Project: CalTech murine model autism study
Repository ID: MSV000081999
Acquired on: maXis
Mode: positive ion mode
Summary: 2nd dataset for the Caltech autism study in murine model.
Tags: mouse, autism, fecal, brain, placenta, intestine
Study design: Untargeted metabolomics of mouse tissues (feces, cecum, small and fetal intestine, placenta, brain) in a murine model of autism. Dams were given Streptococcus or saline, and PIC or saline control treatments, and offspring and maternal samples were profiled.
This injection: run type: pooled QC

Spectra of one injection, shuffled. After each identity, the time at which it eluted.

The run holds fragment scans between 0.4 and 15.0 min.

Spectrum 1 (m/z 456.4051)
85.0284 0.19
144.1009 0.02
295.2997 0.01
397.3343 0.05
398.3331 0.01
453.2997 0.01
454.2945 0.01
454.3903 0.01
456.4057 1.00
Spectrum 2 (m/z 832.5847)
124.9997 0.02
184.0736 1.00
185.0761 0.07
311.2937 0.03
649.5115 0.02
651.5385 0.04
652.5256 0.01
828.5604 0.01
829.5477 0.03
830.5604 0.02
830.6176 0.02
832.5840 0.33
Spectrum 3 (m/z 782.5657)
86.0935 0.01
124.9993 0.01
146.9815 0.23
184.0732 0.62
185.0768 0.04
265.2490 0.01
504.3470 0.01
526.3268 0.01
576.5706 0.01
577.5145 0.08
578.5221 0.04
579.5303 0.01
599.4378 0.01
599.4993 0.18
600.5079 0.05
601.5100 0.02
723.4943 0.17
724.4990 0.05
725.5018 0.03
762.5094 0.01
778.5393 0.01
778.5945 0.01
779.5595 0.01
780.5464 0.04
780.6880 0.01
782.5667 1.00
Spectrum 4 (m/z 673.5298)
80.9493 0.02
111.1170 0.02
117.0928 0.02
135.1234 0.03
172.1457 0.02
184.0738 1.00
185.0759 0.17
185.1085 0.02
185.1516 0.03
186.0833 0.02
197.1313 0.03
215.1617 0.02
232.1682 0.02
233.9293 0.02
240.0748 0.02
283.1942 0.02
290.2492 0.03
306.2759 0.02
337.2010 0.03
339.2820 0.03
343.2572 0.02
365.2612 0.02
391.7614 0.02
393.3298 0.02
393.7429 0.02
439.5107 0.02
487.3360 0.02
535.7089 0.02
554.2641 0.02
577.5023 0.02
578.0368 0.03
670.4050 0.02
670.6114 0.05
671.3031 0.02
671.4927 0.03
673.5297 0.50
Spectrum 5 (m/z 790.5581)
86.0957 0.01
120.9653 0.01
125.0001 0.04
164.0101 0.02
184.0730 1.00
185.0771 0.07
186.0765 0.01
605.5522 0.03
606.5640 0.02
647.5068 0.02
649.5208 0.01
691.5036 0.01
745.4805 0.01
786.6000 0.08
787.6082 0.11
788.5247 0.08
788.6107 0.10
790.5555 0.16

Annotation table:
1 (456.4051): CAR 20:0, C27H53NO4, [M+H]+; acylcarnitine by its class-specific fragments. The spectrum gives chain length, not branching or attachment site. Retention time: 10.4 min.
Peaks:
  456.4057 = precursor
  85.0284 = C4H5O2+
2 (832.5847): [M+H]+ of PC 40:7, C48H82NO8P (rule-based lipid annotation). Only the total of carbons and double bonds is known. Retention time: 11.5 min.
Peaks:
  832.5840 = precursor
  184.0736 = C5H15NO4P+
3 (782.5657): Composition C42H82NNaO8P+; not identified further. Likely class: Glycerophospholipids. Retention time: 11.4 min.
Peaks:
  782.5667 = precursor
  723.4943 = C39H73NaO8P+
  600.5079 = C33H72NNaO4P+
  599.4993 = C37H68NaO4+
  577.5145 = C35H70NaO4+
  146.9815 = C2H5NaO4P+
4 (673.5298): [M+H]+ of SM 32:2;O2, C37H73N2O6P (rule-based lipid annotation). Only the total of carbons and double bonds is known. Retention time: 11.1 min.
Peaks:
  673.5297 = precursor
  184.0738 = C5H15NO4P+
5 (790.5581): Likely formula C42H80NO10P ([M+H]+, ion C42H81NO10P+). Retention time: 11.1 min.
Peaks:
  790.5555 = precursor
  184.0730 = C5H15NO4P+
